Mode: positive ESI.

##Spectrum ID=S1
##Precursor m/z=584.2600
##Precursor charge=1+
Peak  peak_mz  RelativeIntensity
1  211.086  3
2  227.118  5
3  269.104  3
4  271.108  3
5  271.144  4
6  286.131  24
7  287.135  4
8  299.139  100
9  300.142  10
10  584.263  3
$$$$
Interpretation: No annotation. tR 5.7 min.

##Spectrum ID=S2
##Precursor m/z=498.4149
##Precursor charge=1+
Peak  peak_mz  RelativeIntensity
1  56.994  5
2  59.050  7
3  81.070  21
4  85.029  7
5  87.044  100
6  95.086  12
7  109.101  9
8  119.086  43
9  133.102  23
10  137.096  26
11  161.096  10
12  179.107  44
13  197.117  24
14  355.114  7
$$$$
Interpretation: Ion formula probably C29H56NO5+. tR 5.8 min.
Peaks: 59.050: C3H7O+ | 81.070: C6H9+ | 85.029: C4H5O2+ | 87.044: C4H7O2+ | 95.086: C7H11+ | 109.101: C8H13+ | 119.086: C9H11+ | 133.102: C10H13+ | 137.096: C9H13O+ | 161.096: C11H13O+ | 179.107: C11H15O2+ | 197.117: C11H17O3+

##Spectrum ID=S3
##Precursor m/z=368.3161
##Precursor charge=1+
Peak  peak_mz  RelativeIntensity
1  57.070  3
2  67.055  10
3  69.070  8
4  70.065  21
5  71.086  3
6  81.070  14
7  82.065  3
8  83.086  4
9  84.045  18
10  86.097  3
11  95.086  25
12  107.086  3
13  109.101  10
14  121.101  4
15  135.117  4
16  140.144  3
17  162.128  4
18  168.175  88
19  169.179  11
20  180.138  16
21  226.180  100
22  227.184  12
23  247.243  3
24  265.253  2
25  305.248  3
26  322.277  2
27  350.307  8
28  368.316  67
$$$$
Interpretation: Ion formula probably C22H42NO3+. tR 5.9 min.
Peaks: 67.055: C5H7+ | 69.070: C5H9+ | 70.065: C4H8N+ | 81.070: C6H9+ | 83.086: C6H11+ | 84.045: C4H6NO+ | 95.086: C7H11+ | 109.101: C8H13+ | 168.175: C11H22N+ | 180.138: C11H18NO+ loss of C11H24O2 | 226.180: C13H24NO2+ loss of C9H18O | 350.307: C22H40NO2+ loss of H2O | 368.316: precursor

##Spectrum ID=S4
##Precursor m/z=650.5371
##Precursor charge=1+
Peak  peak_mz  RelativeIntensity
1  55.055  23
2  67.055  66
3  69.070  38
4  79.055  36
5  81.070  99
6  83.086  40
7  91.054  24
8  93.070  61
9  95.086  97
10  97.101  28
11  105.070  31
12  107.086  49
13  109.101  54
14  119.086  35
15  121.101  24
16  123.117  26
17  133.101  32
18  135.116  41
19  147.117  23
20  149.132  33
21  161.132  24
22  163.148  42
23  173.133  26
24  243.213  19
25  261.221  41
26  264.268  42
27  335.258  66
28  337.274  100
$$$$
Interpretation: Ion formula C39H72NO6+; adduct and structure open. tR 6.0 min.
Peaks: 55.055: C4H7+ | 67.055: C5H7+ | 69.070: C5H9+ | 79.055: C6H7+ | 81.070: C6H9+ | 83.086: C6H11+ | 91.054: C7H7+ | 93.070: C7H9+ | 95.086: C7H11+ | 97.101: C7H13+ | 105.070: C8H9+ | 107.086: C8H11+ | 109.101: C8H13+ | 119.086: C9H11+ | 121.101: C9H13+ | 123.117: C9H15+ | 133.101: C10H13+ | 135.116: C10H15+ | 147.117: C11H15+ | 149.132: C11H17+ | 161.132: C12H17+ | 163.148: C12H19+ | 173.133: C13H17+ | 261.221: C18H29O+ | 264.268: C18H34N+ | 335.258: C21H35O3+ | 337.274: C21H37O3+

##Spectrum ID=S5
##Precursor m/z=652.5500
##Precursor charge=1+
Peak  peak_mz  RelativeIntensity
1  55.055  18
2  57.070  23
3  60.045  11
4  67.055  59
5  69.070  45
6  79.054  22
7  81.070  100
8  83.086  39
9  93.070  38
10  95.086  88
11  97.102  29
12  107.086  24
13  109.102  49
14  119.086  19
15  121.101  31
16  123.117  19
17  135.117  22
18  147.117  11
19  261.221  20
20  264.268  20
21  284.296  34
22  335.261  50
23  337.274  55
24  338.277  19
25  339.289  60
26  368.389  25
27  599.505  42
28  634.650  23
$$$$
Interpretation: Ion formula C39H74NO6+; adduct and structure open. tR 6.1 min.
Peaks: 55.055: C4H7+ | 57.070: C4H9+ | 67.055: C5H7+ | 69.070: C5H9+ | 79.054: C6H7+ | 81.070: C6H9+ | 83.086: C6H11+ | 93.070: C7H9+ | 95.086: C7H11+ | 97.102: C7H13+ | 107.086: C8H11+ | 109.102: C8H13+ | 119.086: C9H11+ | 121.101: C9H13+ | 123.117: C9H15+ | 135.117: C10H15+ | 147.117: C11H15+ | 261.221: C18H29O+ | 264.268: C18H34N+ | 284.296: C18H38NO+ | 335.261: C24H33N+• | 337.274: C21H37O3+ | 339.289: C21H39O3+ | 368.389: C24H50NO+ | 599.505: C39H67O4+ loss of 2 H2O + NH3

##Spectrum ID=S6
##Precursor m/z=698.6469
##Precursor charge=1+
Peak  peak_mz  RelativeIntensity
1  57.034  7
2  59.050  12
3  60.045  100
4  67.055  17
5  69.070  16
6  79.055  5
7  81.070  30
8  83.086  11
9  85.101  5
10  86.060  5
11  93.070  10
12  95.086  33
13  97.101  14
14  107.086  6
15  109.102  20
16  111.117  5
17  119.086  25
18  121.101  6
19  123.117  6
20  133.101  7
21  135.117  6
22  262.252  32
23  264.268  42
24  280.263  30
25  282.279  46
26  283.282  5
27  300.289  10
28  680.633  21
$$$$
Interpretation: The ion is best explained as C46H84NO3+. tR 6.2 min.
Peaks: 57.034: C3H5O+ | 59.050: C3H7O+ | 60.045: C2H6NO+ | 67.055: C5H7+ | 69.070: C5H9+ | 79.055: C6H7+ | 81.070: C6H9+ | 83.086: C6H11+ | 85.101: C6H13+ | 86.060: C4H8NO+ | 93.070: C7H9+ | 95.086: C7H11+ | 97.101: C7H13+ | 107.086: C8H11+ | 109.102: C8H13+ | 111.117: C8H15+ | 119.086: C9H11+ | 121.101: C9H13+ | 123.117: C9H15+ | 133.101: C10H13+ | 135.117: C10H15+ | 262.252: C18H32N+ | 264.268: C18H34N+ | 280.263: C18H34NO+ | 282.279: C18H36NO+ | 300.289: C18H38NO2+ | 680.633: C46H82NO2+ loss of H2O

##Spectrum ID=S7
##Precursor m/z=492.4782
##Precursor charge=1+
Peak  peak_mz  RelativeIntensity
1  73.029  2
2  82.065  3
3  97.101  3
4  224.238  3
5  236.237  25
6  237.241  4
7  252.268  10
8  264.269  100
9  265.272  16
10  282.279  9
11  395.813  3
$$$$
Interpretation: Head-group and chain ions give ceramide: Cer 18:1;O2/14:0, C32H63NO3, [M+H-H2O]+. tR 6.4 min.
Peaks: 236.237: C16H30N+ | 252.268: C17H34N+ | 264.269: C18H34N+ | 282.279: C18H36NO+

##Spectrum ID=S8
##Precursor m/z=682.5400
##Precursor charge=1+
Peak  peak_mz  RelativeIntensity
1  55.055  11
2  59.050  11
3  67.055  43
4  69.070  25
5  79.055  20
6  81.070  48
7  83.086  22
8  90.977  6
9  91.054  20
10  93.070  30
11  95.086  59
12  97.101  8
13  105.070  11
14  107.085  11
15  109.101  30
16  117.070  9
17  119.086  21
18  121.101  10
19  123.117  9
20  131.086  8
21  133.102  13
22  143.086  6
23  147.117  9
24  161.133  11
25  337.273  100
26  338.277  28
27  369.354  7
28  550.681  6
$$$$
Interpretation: Likely formula C43H68O5 ([M+NH4]+, ion C43H72NO5+). tR 6.6 min.
Peaks: 55.055: C4H7+ | 59.050: C3H7O+ | 67.055: C5H7+ | 69.070: C5H9+ | 79.055: C6H7+ | 81.070: C6H9+ | 83.086: C6H11+ | 91.054: C7H7+ | 93.070: C7H9+ | 95.086: C7H11+ | 97.101: C7H13+ | 105.070: C8H9+ | 107.085: C8H11+ | 109.101: C8H13+ | 117.070: C9H9+ | 119.086: C9H11+ | 121.101: C9H13+ | 123.117: C9H15+ | 131.086: C10H11+ | 133.102: C10H13+ | 143.086: C11H11+ | 147.117: C11H15+ | 161.133: C12H17+ | 337.273: C21H37O3+

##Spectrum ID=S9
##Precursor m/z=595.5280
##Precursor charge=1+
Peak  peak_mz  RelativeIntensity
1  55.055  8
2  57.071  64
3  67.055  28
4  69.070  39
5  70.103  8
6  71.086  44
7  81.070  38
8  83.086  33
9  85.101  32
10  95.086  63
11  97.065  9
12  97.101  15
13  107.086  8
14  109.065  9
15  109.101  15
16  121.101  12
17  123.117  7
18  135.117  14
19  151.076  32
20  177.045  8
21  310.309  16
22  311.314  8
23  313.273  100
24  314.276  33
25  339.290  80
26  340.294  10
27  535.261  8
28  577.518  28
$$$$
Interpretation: Likely formula C37H70O5 ([M+H]+, ion C37H71O5+). tR 6.8 min.
Peaks: 55.055: C4H7+ | 57.071: C4H9+ | 67.055: C5H7+ | 69.070: C5H9+ | 71.086: C5H11+ | 81.070: C6H9+ | 83.086: C6H11+ | 85.101: C6H13+ | 95.086: C7H11+ | 97.065: C6H9O+ | 97.101: C7H13+ | 107.086: C8H11+ | 109.065: C7H9O+ | 109.101: C8H13+ | 121.101: C9H13+ | 123.117: C9H15+ | 135.117: C10H15+ | 151.076: C9H11O2+ | 313.273: C19H37O3+ | 339.290: C21H39O3+ | 577.518: C37H69O4+ loss of H2O

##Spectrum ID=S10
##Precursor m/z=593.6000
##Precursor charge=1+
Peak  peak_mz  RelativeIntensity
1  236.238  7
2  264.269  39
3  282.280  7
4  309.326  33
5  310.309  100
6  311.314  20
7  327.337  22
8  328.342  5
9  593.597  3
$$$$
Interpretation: Likely formula C38H76N2O2 ([M+H]+, ion C38H77N2O2+). tR 7.0 min.
Possible structures for C38H76N2O2 [M+H]+ (probability): CCCCCCCCCCCCCCCCCC(=O)NCCNC(=O)CCCCCCCCCCCCCCCCC: 0.43 | N-(2-aminoethyl)-N-octadecanoyloctadecanamide, CCCCCCCCCCCCCCCCCC(=O)N(CCN)C(=O)CCCCCCCCCCCCCCCCC: 0.12 | something else: 0.45
Peaks: 236.238: C16H30N+ | 264.269: C18H34N+ | 282.280: C18H36NO+ | 309.326: C20H41N2+ | 310.309: C20H40NO+ | 327.337: C20H43N2O+ | 593.597: precursor

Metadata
Species: Homo sapiens
Instrument: Q Exactive
Study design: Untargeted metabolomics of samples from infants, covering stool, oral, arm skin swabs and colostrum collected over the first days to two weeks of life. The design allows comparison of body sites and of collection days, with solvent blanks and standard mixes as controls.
Material: feces
Extract: ethanol-water (9:1)
Time: day 6
Method: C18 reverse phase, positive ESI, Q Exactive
